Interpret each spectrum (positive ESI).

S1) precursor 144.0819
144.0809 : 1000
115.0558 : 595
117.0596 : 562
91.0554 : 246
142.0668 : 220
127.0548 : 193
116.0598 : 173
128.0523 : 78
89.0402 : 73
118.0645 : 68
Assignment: Ion formula C10H10N+; adduct and structure open. Class: Indoles and derivatives. Confidence 1.00. Eluted at 83 s.
Peaks: m/z 89.0402 C7H5+ (loss of C3H5N); m/z 91.0554 C7H7+ (loss of C3H3N); m/z 115.0558 C9H7+ (loss of CH3N); m/z 127.0548 C10H7+ (loss of NH3); m/z 128.0523 C9H6N+ (loss of CH4); m/z 144.0809 C10H10N+ precursor

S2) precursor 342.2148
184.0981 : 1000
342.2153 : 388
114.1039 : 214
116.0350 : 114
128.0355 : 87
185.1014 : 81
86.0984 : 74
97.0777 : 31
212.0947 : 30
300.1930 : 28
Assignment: C15H28N5O4+; most likely C15H27N5O4 as [M+H]+. No structure assigned. Class: Carboxylic acids and derivatives. Confidence 0.99. Eluted at 157 s.
Peaks: m/z 86.0984 C5H12N+; m/z 114.1039 C5H12N3+; m/z 116.0350 C4H6NO3+; m/z 128.0355 C5H6NO3+; m/z 184.0981 C9H14NO3+ (loss of C6H14N4O); m/z 342.2153 C15H28N5O4+ precursor

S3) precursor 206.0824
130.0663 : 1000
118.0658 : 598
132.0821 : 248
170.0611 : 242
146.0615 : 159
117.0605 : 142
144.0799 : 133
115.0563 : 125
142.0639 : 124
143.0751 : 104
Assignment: Putatively Indolelactic acid (C11H11NO3, [M+H]+): O=C(O)C(O)Cc1c[nH]c2ccccc12. Eluted at 187 s.
Peaks: m/z 115.0563 C9H7+ (loss of C2H5NO3); m/z 118.0658 C8H8N+ (loss of C3H4O3); m/z 130.0663 C9H8N+ indolylmethyl (quinolinium); m/z 132.0821 C9H10N+ (loss of C2H2O3); m/z 146.0615 C9H8NO+ (loss of C2H4O2); m/z 170.0611 C11H8NO+ (loss of 2 H2O)

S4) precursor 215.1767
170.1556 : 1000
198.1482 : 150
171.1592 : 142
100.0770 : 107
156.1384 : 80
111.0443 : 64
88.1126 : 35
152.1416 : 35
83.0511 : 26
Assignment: Level 4: C11H22N2O2 | [M+H]+. Eluted at 199 s.
Peaks: m/z 100.0770 C5H10NO+ (loss of C6H13NO); m/z 111.0443 C6H7O2+ (loss of C5H16N2); m/z 156.1384 C9H18NO+ (loss of C2H5NO); m/z 170.1556 C10H20NO+ (loss of CH3NO)

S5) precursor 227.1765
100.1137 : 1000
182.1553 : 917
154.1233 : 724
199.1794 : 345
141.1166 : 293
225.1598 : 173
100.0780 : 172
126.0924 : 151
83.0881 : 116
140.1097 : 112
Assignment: Ion formula C12H23N2O2+; adduct and structure open. Confidence 0.94. Eluted at 203 s.
Peaks: m/z 100.0780 C5H10NO+ (loss of C7H13NO); m/z 100.1137 C6H14N+ (loss of C6H9NO2); m/z 126.0924 C7H12NO+ (loss of C5H11NO); m/z 140.1097 C8H14NO+ (loss of C4H9NO); m/z 154.1233 C9H16NO+ (loss of C3H7NO); m/z 182.1553 C11H20NO+ (loss of CH3NO)

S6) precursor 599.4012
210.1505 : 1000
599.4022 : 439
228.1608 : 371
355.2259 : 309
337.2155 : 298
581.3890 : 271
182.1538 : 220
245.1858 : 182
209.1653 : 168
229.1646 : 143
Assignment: C30H55N4O8+; most likely C30H54N4O8 as [M+H]+. No structure assigned. Confidence 0.97. Eluted at 222 s.
Peaks: m/z 209.1653 C12H21N2O+; m/z 210.1505 C12H20NO2+; m/z 228.1608 C12H22NO3+; m/z 337.2155 C18H29N2O4+; m/z 355.2259 C18H31N2O5+; m/z 599.4022 C30H55N4O8+ precursor
Structure candidates for C30H54N4O8 [M+H]+, most likely first: 0.10 O=C(O)CCCCC(=O)NCCCCCCNC(=O)CCCCC(=O)NCCCCCCNC(=O)CCCCC(=O)O (in silico); 0.90 not listed

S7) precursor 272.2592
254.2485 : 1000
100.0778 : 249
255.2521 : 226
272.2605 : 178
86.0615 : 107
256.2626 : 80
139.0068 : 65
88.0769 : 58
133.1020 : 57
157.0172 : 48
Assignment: C16H34NO2+; most likely C16H33NO2 as [M+H]+. No structure assigned. Confidence 0.80. Eluted at 324 s.
Peaks: m/z 86.0615 C4H8NO+ (loss of C12H26O); m/z 88.0769 C4H10NO+ (loss of C12H24O); m/z 100.0778 C5H10NO+ (loss of C11H24O); m/z 133.1020 C10H13+ (loss of C6H21NO2); m/z 254.2485 C16H32NO+ (loss of H2O); m/z 272.2605 C16H34NO2+ precursor
Structure candidates for C16H33NO2 [M+H]+, most likely first: 0.11 CCCCCCCCCCCCN1CCOC(O)C1 (in silico); 0.89 not listed

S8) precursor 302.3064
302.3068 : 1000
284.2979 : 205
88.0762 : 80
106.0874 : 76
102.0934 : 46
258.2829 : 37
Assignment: Ion formula C18H40NO2+; adduct and structure open. Confidence 1.00. Eluted at 357 s.
Peaks: m/z 258.2829 C16H36NO+ (loss of C2H4O); m/z 284.2979 C18H38NO+ (loss of H2O); m/z 302.3068 C18H40NO2+ precursor

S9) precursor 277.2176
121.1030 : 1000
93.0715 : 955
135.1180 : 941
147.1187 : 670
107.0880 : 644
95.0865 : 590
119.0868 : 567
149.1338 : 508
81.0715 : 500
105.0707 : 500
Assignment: Ion formula C18H29O2+; adduct and structure open. Confidence 1.00. Eluted at 372 s.
Peaks: m/z 81.0715 C6H9+ (loss of C12H20O2); m/z 93.0715 C7H9+ (loss of C11H20O2); m/z 95.0865 C7H11+ (loss of C11H18O2); m/z 105.0707 C8H9+ (loss of C10H20O2); m/z 107.0880 C8H11+ (loss of C10H18O2); m/z 119.0868 C9H11+ (loss of C9H18O2); m/z 121.1030 C9H13+ (loss of C9H16O2); m/z 135.1180 C10H15+ (loss of C8H14O2); m/z 147.1187 C11H15+ (loss of C7H14O2); m/z 149.1338 C11H17+ (loss of C7H12O2)

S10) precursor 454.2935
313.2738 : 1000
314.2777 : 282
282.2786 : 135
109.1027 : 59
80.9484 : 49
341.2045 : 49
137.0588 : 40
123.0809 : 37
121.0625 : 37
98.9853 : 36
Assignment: LPE 16:0, C21H44NO7P, [M+H]+; lysophosphatidylethanolamine by its class-specific fragments. Eluted at 383 s.
Peaks: m/z 109.1027 C8H13+; m/z 313.2738 C19H37O3+ (loss of C2H8NO4P)

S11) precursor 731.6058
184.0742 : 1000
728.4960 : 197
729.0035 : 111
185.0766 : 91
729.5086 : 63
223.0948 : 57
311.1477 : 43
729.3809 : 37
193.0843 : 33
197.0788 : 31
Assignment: Level 3: SM 36:1;O2 | C41H83N2O6P | [M+H]+. Eluted at 547 s.
Peaks: m/z 184.0742 C5H15NO4P+

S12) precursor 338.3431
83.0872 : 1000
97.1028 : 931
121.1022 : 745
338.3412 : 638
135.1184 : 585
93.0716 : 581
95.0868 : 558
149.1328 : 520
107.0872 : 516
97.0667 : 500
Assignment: Level 3: C22H43NO | [M+H]+ | FA 22:1 amide or isomer. Eluted at 585 s.
Peaks: m/z 83.0872 C6H11+; m/z 93.0716 C7H9+; m/z 95.0868 C7H11+; m/z 97.0667 C6H9O+; m/z 97.1028 C7H13+; m/z 107.0872 C8H11+; m/z 121.1022 C9H13+; m/z 135.1184 C10H15+; m/z 149.1328 C11H17+ (loss of C11H27NO); m/z 338.3412 C22H44NO+ precursor

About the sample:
Source given for the study: fish gut microbiome
Instrument: maXis
Run details: method: maXis LC-MS/MS; material: gut microbiome culture with seaweed
Project: Seaweed Digestion Cultures
Keywords: fish, seaweed, metabolomics
